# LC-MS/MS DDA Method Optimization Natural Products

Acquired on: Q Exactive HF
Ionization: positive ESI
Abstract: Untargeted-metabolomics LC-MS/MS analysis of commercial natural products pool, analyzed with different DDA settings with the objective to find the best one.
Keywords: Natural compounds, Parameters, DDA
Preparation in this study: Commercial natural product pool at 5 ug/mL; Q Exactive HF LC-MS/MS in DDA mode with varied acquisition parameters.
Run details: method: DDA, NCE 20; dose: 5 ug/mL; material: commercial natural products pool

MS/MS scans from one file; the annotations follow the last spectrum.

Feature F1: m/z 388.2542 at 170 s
MAJOR at m/z 89.0602 [C4H9O2+ from *CCOCCO], 133.0861 [C6H13O3+ from *CCOCCOCCO], 177.1121 [C8H17O4+ from *CCOCCOCCOCCO], 371.2277 [C16H35O9+ loss of NH3].
MODERATE at m/z 218.0344, 221.1384, 283.1755 [C12H27O7+ from *OCCOCCOCCOCCOCCOCCO], 327.2000.
MINOR at m/z 218.0599, 303.3382.
Feature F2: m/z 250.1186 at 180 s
MAJOR at m/z 173.0708 [C10H9N2O+ loss of C2H7NO2], 201.0659 [C11H9N2O2+ loss of CH7NO], 233.0919 [C12H13N2O3+ loss of NH3].
MODERATE at m/z 91.0548 [C7H7+ loss of C5H9N3O3], 106.0659 [C7H8N+ loss of C5H8N2O3], 205.0153, 216.0653, 218.0268, 219.0765 [C11H11N2O3+ loss of CH5N], 226.8966, 226.9533, 236.0373.
MINOR at m/z 84.8661, 106.0727, 185.8108, 190.0321, 244.9047.
Feature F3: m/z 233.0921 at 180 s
MAJOR at m/z 173.0711 [C10H9N2O+ loss of C2H4O2], 233.0921 [C12H13N2O3+ precursor].
MODERATE at m/z 91.0547 [C7H7+ loss of C5H6N2O3], 194.9410, 201.0660 [C11H9N2O2+ loss of CH4O], 205.0973 [C11H13N2O2+ loss of CO], 212.9505, 216.0659 [C12H10NO3+ loss of NH3], 219.0766 [C11H11N2O3+ loss of CH2].
MINOR at m/z 67.9679, 130.0658 [C9H8N+ loss of C3H5NO3], 131.8974, 205.0002, 209.9594.

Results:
F1 (388.2542): C16H34O9, seen as [M+NH4]+; assigned to Octaethylene glycol, OCCOCCOCCOCCOCCOCCOCCOCCO. Likely class: Organooxygen compounds.
Possible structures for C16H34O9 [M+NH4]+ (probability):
  Octaethylene glycol, OCCOCCOCCOCCOCCOCCOCCOCCO (0.91)
  something else (0.09)
F2 (250.1186): The ion is C12H16N3O3+. Confidence 1.00.
F3 (233.0921): The ion is C12H13N2O3+.
